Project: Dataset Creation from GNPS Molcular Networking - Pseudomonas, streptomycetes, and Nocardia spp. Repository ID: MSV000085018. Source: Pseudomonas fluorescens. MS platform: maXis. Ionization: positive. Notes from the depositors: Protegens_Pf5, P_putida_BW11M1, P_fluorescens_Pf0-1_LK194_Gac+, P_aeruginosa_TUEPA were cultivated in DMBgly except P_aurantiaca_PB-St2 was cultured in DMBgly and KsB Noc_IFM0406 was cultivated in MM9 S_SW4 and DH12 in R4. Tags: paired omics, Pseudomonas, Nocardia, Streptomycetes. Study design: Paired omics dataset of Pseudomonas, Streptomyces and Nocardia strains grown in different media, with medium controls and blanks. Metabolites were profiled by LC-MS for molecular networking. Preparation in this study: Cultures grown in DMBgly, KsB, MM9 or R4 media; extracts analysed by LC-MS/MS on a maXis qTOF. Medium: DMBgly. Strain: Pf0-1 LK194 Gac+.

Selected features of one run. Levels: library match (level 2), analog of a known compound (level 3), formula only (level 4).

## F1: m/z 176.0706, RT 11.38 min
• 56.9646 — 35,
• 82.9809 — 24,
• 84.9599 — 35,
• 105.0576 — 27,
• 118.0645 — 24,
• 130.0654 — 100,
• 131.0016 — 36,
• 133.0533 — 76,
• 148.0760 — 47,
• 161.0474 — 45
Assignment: The ion is C10H10NO2+. (p = 1.00).
Peaks: 105.0576: C7H7N+•; 118.0645: C8H8N+ (loss of C2H2O2); 130.0654: C9H8N+ (loss of CH2O2); 133.0533: C8H7NO+•; 148.0760: C9H10NO+ (loss of CO); 161.0474: C9H7NO2+•

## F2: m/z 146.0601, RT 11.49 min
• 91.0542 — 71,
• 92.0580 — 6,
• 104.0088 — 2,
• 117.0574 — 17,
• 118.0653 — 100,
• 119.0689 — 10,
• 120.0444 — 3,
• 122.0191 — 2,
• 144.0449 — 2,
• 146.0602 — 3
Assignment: The ion is C9H8NO+. (p = 1.00).
Peaks: 91.0542: C7H7+ (loss of C2HNO); 117.0574: C8H7N+•; 118.0653: C8H8N+ (loss of CO); 146.0602: precursor

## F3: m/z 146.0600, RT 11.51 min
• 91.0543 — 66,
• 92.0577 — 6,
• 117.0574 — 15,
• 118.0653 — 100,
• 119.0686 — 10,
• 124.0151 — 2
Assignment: The ion is C9H8NO+. (p = 1.00).
Peaks: 91.0543: C7H7+ (loss of C2HNO); 117.0574: C8H7N+•; 118.0653: C8H8N+ (loss of CO)

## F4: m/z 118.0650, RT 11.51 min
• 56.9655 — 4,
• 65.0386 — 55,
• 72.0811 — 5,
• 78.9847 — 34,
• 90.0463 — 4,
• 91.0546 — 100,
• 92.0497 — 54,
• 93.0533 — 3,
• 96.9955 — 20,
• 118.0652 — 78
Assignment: The ion is C8H8N+. (p = 1.00).
Peaks: 65.0386: C5H5+ (loss of C3H3N); 91.0546: C7H7+ (loss of HCN); 92.0497: C6H6N+ (loss of C2H2); 118.0652: precursor

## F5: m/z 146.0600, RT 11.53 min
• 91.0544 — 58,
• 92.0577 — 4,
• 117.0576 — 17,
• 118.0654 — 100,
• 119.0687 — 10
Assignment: The ion is C9H8NO+. (p = 1.00).
Peaks: 91.0544: C7H7+ (loss of C2HNO); 117.0576: C8H7N+•; 118.0654: C8H8N+ (loss of CO)

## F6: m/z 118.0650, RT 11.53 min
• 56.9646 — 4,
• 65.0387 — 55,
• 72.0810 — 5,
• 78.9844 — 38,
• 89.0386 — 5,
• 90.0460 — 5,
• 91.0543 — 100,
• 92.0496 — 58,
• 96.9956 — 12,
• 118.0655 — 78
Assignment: The ion is C8H8N+. (p = 1.00).
Peaks: 65.0387: C5H5+ (loss of C3H3N); 89.0386: C7H5+ (loss of CH3N); 91.0543: C7H7+ (loss of HCN); 92.0496: C6H6N+ (loss of C2H2); 118.0655: precursor

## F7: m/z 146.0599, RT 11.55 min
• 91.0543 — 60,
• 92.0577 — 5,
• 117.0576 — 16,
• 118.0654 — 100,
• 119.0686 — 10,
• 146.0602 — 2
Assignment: The ion is C9H8NO+. (p = 1.00).
Peaks: 91.0543: C7H7+ (loss of C2HNO); 117.0576: C8H7N+•; 118.0654: C8H8N+ (loss of CO); 146.0602: precursor

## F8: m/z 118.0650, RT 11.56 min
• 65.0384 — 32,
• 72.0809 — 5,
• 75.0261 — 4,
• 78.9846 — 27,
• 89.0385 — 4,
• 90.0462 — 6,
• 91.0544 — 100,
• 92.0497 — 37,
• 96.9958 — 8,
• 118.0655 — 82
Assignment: The ion is C8H8N+. (p = 1.00).
Peaks: 65.0384: C5H5+ (loss of C3H3N); 89.0385: C7H5+ (loss of CH3N); 91.0544: C7H7+ (loss of HCN); 92.0497: C6H6N+ (loss of C2H2); 118.0655: precursor

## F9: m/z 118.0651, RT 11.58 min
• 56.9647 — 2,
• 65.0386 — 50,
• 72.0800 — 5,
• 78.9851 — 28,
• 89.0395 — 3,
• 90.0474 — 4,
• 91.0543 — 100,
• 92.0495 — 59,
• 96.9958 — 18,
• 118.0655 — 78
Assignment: The ion is C8H8N+. (p = 1.00).
Peaks: 65.0386: C5H5+ (loss of C3H3N); 91.0543: C7H7+ (loss of HCN); 92.0495: C6H6N+ (loss of C2H2); 118.0655: precursor

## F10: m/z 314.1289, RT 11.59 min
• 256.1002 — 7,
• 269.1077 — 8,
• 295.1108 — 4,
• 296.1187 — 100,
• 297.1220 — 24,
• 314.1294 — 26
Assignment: Likely formula C20H15N3O ([M+H]+, ion C20H16N3O+). (p = 0.91).
Peaks: 269.1077: C19H13N2+ (loss of CH3NO); 296.1187: C20H14N3+ (loss of H2O); 314.1294: precursor
Structure candidates for C20H15N3O [M+H]+, most likely first: OC1CNc2c1c1c3ccccc3[nH]c1c1[nH]c3ccccc3c21 (in silico), p=0.14; none of these, p=0.86

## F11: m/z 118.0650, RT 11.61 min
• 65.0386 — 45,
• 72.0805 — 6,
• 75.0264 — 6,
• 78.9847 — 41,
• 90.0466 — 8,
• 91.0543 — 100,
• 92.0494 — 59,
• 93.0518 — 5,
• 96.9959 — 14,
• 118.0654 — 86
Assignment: The ion is C8H8N+. (p = 1.00).
Peaks: 65.0386: C5H5+ (loss of C3H3N); 91.0543: C7H7+ (loss of HCN); 92.0494: C6H6N+ (loss of C2H2); 118.0654: precursor

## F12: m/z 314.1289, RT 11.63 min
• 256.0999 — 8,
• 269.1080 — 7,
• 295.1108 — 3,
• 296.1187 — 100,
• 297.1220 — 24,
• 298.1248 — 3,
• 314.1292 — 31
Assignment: Likely formula C20H15N3O ([M+H]+, ion C20H16N3O+). (p = 0.91).
Peaks: 269.1080: C19H13N2+ (loss of CH3NO); 296.1187: C20H14N3+ (loss of H2O); 314.1292: precursor
Structure candidates for C20H15N3O [M+H]+, most likely first: OC1CNc2c1c1c3ccccc3[nH]c1c1[nH]c3ccccc3c21 (in silico), p=0.14; none of these, p=0.86

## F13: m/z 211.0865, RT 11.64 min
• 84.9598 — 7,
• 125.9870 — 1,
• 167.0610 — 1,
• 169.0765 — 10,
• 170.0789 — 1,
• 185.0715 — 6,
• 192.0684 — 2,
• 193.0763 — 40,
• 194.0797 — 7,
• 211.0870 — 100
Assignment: C13H10N2O, [M+H]+: 1-acetyl beta carboline or an isomer (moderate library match). CC(=O)c1nccc2c1[nH]c1ccccc12. Compound class: Harmala alkaloids.
Peaks: 167.0610: C11H7N2+ (loss of C2H4O); 169.0765: C11H9N2+ (loss of C2H2O); 185.0715: C11H9N2O+ (loss of C2H2); 193.0763: C13H9N2+ (loss of H2O); 211.0870: precursor

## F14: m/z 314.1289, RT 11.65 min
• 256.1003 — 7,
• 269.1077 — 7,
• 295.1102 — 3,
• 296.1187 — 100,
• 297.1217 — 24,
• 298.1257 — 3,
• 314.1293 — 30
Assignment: Likely formula C20H15N3O ([M+H]+, ion C20H16N3O+). (p = 0.91).
Peaks: 269.1077: C19H13N2+ (loss of CH3NO); 296.1187: C20H14N3+ (loss of H2O); 314.1293: precursor
Structure candidates for C20H15N3O [M+H]+, most likely first: OC1CNc2c1c1c3ccccc3[nH]c1c1[nH]c3ccccc3c21 (in silico), p=0.14; none of these, p=0.86

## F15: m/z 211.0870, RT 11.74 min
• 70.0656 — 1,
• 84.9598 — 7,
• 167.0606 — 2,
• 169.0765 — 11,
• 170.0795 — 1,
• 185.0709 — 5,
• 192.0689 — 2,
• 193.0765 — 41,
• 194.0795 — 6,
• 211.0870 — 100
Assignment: The ion is C13H11N2O+. Likely class: Harmala alkaloids. (p = 1.00).
Peaks: 167.0606: C11H7N2+ (loss of C2H4O); 169.0765: C11H9N2+ (loss of C2H2O); 185.0709: C11H9N2O+ (loss of C2H2); 193.0765: C13H9N2+ (loss of H2O); 211.0870: precursor

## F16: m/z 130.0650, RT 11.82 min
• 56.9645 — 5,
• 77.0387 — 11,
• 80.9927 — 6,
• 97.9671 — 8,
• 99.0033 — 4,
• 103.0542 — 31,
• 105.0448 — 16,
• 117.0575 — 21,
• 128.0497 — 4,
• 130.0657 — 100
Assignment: Likely formula C9H7N ([M+H]+, ion C9H8N+). (p = 0.92).
Peaks: 77.0387: C6H5+ (loss of C3H3N); 103.0542: C8H7+ (loss of HCN); 117.0575: C8H7N+•; 130.0657: precursor

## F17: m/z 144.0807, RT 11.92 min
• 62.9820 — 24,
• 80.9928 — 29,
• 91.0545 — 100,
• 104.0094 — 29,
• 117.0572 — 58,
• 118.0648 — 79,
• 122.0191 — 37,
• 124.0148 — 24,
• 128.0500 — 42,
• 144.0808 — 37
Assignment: The ion is C10H10N+. (p = 1.00).
Peaks: 91.0545: C7H7+ (loss of C3H3N); 117.0572: C8H7N+•; 118.0648: C8H8N+ (loss of C2H2); 128.0500: C9H6N+ (loss of CH4); 144.0808: precursor

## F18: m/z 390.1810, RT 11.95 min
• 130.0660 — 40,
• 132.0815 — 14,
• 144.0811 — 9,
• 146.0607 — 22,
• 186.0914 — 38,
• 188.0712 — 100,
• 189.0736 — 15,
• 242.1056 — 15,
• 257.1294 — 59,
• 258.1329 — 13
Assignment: Likely formula C23H23N3O3 ([M+H]+, ion C23H24N3O3+). (p = 0.96).
Peaks: 130.0660: C9H8N+; 132.0815: C9H10N+; 144.0811: C10H10N+; 146.0607: C9H8NO+; 186.0914: C12H12NO+; 188.0712: C11H10NO2+; 242.1056: C14H14N2O2+•; 257.1294: C15H17N2O2+
Structure candidates for C23H23N3O3 [M+H]+, most likely first: O=C(CCCc1c[nH]c2ccccc12)NC(Cc1c[nH]c2ccccc12)C(=O)O, p=0.11; none of these, p=0.89

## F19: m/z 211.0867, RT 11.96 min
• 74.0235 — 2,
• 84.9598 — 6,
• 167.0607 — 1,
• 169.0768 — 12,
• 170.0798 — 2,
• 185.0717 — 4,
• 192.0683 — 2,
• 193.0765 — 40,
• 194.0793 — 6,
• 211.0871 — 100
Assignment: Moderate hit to 1-acetyl beta carboline, CC(=O)c1nccc2c1[nH]c1ccccc12; C13H10N2O as [M+H]+. The formula is firmer than the structure. Belongs to Alkaloids and derivatives / Harmala alkaloids.
Peaks: 167.0607: C11H7N2+ (loss of C2H4O); 169.0768: C11H9N2+ (loss of C2H2O); 185.0717: C11H9N2O+ (loss of C2H2); 193.0765: C13H9N2+ (loss of H2O); 211.0871: precursor

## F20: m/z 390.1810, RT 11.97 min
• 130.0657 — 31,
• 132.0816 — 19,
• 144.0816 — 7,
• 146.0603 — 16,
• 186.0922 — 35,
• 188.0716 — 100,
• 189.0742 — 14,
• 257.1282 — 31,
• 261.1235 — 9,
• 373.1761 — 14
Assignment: Likely formula C23H23N3O3 ([M+H]+, ion C23H24N3O3+). (p = 0.97).
Peaks: 130.0657: C9H8N+; 132.0816: C9H10N+; 144.0816: C10H10N+; 146.0603: C9H8NO+; 186.0922: C12H12NO+; 188.0716: C11H10NO2+; 257.1282: C15H17N2O2+; 261.1235: C14H17N2O3+
Structure candidates for C23H23N3O3 [M+H]+, most likely first: O=C(CCCc1c[nH]c2ccccc12)NC(Cc1c[nH]c2ccccc12)C(=O)O, p=0.11; none of these, p=0.89

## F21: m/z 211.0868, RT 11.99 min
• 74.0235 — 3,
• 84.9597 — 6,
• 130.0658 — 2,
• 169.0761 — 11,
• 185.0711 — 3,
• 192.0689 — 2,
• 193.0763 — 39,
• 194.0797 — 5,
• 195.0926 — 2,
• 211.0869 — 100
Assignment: The ion is C13H11N2O+. Likely class: Harmala alkaloids. (p = 1.00).
Peaks: 130.0658: C9H8N+ (loss of C4H3NO); 169.0761: C11H9N2+ (loss of C2H2O); 185.0711: C11H9N2O+ (loss of C2H2); 193.0763: C13H9N2+ (loss of H2O); 211.0869: precursor

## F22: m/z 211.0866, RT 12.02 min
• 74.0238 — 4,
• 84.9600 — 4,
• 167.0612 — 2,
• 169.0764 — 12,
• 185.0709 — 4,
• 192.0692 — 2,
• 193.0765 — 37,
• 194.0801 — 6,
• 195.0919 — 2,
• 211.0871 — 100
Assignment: The ion is C13H11N2O+. Likely class: Harmala alkaloids. (p = 1.00).
Peaks: 167.0612: C11H7N2+ (loss of C2H4O); 169.0764: C11H9N2+ (loss of C2H2O); 185.0709: C11H9N2O+ (loss of C2H2); 193.0765: C13H9N2+ (loss of H2O); 211.0871: precursor

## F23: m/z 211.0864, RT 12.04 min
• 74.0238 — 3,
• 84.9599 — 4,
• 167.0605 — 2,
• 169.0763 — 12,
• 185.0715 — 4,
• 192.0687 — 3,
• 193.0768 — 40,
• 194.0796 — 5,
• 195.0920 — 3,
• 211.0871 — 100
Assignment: C13H10N2O, [M+H]+: 1-acetyl beta carboline or an isomer (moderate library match). CC(=O)c1nccc2c1[nH]c1ccccc12. Belongs to Alkaloids and derivatives > Harmala alkaloids.
Peaks: 167.0605: C11H7N2+ (loss of C2H4O); 169.0763: C11H9N2+ (loss of C2H2O); 185.0715: C11H9N2O+ (loss of C2H2); 193.0768: C13H9N2+ (loss of H2O); 211.0871: precursor

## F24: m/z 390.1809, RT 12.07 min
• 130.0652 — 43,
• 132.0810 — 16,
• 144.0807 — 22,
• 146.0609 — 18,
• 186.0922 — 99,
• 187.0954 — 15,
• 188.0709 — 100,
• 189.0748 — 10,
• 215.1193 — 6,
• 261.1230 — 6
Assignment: Likely formula C23H23N3O3 ([M+H]+, ion C23H24N3O3+). (p = 0.99).
Peaks: 130.0652: C9H8N+; 132.0810: C9H10N+; 144.0807: C10H10N+; 146.0609: C9H8NO+; 186.0922: C12H12NO+; 188.0709: C11H10NO2+; 215.1193: C13H15N2O+; 261.1230: C14H17N2O3+
Structure candidates for C23H23N3O3 [M+H]+, most likely first: O=C(CCCc1c[nH]c2ccccc12)NC(Cc1c[nH]c2ccccc12)C(=O)O, p=0.11; none of these, p=0.89

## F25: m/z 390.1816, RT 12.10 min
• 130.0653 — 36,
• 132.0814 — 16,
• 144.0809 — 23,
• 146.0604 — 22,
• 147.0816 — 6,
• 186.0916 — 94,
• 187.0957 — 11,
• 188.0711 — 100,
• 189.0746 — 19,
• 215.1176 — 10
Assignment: Likely formula C23H23N3O3 ([M+H]+, ion C23H24N3O3+). (p = 0.98).
Peaks: 130.0653: C9H8N+; 132.0814: C9H10N+; 144.0809: C10H10N+; 146.0604: C9H8NO+; 147.0816: C10H11O+; 186.0916: C12H12NO+; 188.0711: C11H10NO2+; 215.1176: C13H15N2O+
Structure candidates for C23H23N3O3 [M+H]+, most likely first: O=C(CCCc1c[nH]c2ccccc12)NC(Cc1c[nH]c2ccccc12)C(=O)O, p=0.11; none of these, p=0.89

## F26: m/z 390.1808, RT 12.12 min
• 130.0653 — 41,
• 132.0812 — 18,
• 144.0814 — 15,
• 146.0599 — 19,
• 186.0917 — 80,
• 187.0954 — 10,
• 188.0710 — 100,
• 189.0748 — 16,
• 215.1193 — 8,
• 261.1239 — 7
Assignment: Likely formula C23H23N3O3 ([M+H]+, ion C23H24N3O3+). (p = 0.99).
Peaks: 130.0653: C9H8N+; 132.0812: C9H10N+; 144.0814: C10H10N+; 146.0599: C9H8NO+; 186.0917: C12H12NO+; 188.0710: C11H10NO2+; 215.1193: C13H15N2O+; 261.1239: C14H17N2O3+
Structure candidates for C23H23N3O3 [M+H]+, most likely first: O=C(CCCc1c[nH]c2ccccc12)NC(Cc1c[nH]c2ccccc12)C(=O)O, p=0.11; none of these, p=0.89

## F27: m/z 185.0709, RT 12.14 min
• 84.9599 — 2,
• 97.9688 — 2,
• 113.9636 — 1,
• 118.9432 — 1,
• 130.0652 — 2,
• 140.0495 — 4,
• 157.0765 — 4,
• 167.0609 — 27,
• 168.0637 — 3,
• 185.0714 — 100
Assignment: Likely formula C11H8N2O ([M+H]+, ion C11H9N2O+). (p = 0.96).
Peaks: 130.0652: C9H8N+ (loss of C2HNO); 140.0495: C10H6N+ (loss of CH3NO); 157.0765: C10H9N2+ (loss of CO); 167.0609: C11H7N2+ (loss of H2O); 185.0714: precursor

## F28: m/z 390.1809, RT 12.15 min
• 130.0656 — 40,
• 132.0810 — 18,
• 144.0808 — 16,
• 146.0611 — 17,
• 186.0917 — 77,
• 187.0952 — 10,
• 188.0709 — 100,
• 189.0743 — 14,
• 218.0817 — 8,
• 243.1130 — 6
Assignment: Likely formula C23H23N3O3 ([M+H]+, ion C23H24N3O3+). (p = 0.99).
Peaks: 130.0656: C9H8N+; 132.0810: C9H10N+; 144.0808: C10H10N+; 146.0611: C9H8NO+; 186.0917: C12H12NO+; 188.0709: C11H10NO2+; 218.0817: C12H12NO3+; 243.1130: C14H15N2O2+
Structure candidates for C23H23N3O3 [M+H]+, most likely first: O=C(CCCc1c[nH]c2ccccc12)NC(Cc1c[nH]c2ccccc12)C(=O)O, p=0.11; none of these, p=0.89

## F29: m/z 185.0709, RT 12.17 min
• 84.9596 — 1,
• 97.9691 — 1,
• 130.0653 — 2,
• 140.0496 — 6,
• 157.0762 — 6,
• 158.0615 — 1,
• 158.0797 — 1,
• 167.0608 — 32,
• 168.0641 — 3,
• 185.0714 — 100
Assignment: Likely formula C11H8N2O ([M+H]+, ion C11H9N2O+). (p = 0.98).
Peaks: 130.0653: C9H8N+ (loss of C2HNO); 140.0496: C10H6N+ (loss of CH3NO); 157.0762: C10H9N2+ (loss of CO); 167.0608: C11H7N2+ (loss of H2O); 185.0714: precursor

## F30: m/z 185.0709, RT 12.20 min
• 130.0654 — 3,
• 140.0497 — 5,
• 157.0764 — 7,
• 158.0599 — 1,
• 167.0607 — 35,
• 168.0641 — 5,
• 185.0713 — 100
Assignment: Likely formula C11H8N2O ([M+H]+, ion C11H9N2O+). (p = 0.98).
Peaks: 130.0654: C9H8N+ (loss of C2HNO); 140.0497: C10H6N+ (loss of CH3NO); 157.0764: C10H9N2+ (loss of CO); 167.0607: C11H7N2+ (loss of H2O); 185.0713: precursor

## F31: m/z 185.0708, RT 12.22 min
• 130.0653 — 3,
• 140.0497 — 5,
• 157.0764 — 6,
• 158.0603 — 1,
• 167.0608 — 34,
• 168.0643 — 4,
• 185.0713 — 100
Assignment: Likely formula C11H8N2O ([M+H]+, ion C11H9N2O+). (p = 0.89).
Peaks: 130.0653: C9H8N+ (loss of C2HNO); 140.0497: C10H6N+ (loss of CH3NO); 157.0764: C10H9N2+ (loss of CO); 167.0608: C11H7N2+ (loss of H2O); 185.0713: precursor

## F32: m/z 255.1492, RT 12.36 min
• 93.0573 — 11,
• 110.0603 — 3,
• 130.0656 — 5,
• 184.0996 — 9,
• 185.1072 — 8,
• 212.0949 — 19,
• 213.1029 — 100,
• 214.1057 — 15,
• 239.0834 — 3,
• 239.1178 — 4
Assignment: The ion is C16H19N2O+. (p = 1.00).
Peaks: 93.0573: C6H7N+•; 130.0656: C9H8N+; 185.1072: C12H13N2+ (loss of C4H6O); 212.0949: C13H12N2O+•; 213.1029: C13H13N2O+ (loss of C3H6); 239.1178: C15H15N2O+ (loss of CH4)

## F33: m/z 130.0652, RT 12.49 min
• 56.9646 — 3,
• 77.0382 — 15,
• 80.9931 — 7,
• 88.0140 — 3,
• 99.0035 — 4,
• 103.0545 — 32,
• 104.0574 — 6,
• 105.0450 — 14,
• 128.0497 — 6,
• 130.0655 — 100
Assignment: The ion is C9H8N+. (p = 1.00).
Peaks: 77.0382: C6H5+ (loss of C3H3N); 103.0545: C8H7+ (loss of HCN); 130.0655: precursor

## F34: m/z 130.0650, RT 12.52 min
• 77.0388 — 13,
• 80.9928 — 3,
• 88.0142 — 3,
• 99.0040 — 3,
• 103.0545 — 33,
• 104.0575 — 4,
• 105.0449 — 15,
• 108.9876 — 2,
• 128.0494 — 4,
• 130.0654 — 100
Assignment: The ion is C9H8N+. (p = 1.00).
Peaks: 77.0388: C6H5+ (loss of C3H3N); 103.0545: C8H7+ (loss of HCN); 130.0654: precursor

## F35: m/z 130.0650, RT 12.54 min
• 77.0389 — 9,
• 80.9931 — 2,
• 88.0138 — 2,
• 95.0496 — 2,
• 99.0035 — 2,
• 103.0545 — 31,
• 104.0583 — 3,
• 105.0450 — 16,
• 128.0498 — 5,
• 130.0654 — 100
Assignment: The ion is C9H8N+. (p = 1.00).
Peaks: 77.0389: C6H5+ (loss of C3H3N); 103.0545: C8H7+ (loss of HCN); 130.0654: precursor

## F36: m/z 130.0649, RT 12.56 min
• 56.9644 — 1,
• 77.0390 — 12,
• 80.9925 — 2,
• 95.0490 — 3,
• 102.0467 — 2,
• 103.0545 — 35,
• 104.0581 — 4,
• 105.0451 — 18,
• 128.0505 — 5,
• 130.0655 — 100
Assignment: The ion is C9H8N+. (p = 1.00).
Peaks: 77.0390: C6H5+ (loss of C3H3N); 103.0545: C8H7+ (loss of HCN); 130.0655: precursor

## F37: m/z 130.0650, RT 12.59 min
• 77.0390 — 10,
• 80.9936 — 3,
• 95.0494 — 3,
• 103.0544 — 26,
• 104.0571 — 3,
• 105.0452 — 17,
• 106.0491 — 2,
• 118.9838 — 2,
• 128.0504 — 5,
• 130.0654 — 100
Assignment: The ion is C9H8N+. (p = 1.00).
Peaks: 77.0390: C6H5+ (loss of C3H3N); 103.0544: C8H7+ (loss of HCN); 130.0654: precursor

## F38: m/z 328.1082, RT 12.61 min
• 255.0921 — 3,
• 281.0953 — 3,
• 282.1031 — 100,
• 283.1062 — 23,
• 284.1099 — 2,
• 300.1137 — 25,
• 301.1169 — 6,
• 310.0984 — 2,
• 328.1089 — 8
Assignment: Likely formula C20H13N3O2 ([M+H]+, ion C20H14N3O2+). (p = 0.96).
Peaks: 282.1031: C19H12N3+ (loss of CH2O2); 300.1137: C19H14N3O+ (loss of CO); 328.1089: precursor
Structure candidates for C20H13N3O2 [M+H]+, most likely first: 1-(1H-indol-3-yl)-9H-pyrido[3,4-b]indole-3-carboxylic acid, O=C(O)c1cc2c([nH]c3ccccc32)c(-c2c[nH]c3ccccc23)n1, p=0.45; Bisindolylmaleimide, O=C1N=C(O)C(c2c[nH]c3ccccc23)=C1c1c[nH]c2ccccc12, p=0.07; 5,8-diphenylpyrido[3,4-d]pyridazine-7-carboxylic acid, O=C(O)c1nc(-c2ccccc2)c2cnncc2c1-c1ccccc1, p=0.05; O=C1NC(O)c2c1c1c3ccccc3[nH]c1c1[nH]c3ccccc3c21, p=0.03; none of these, p=0.40
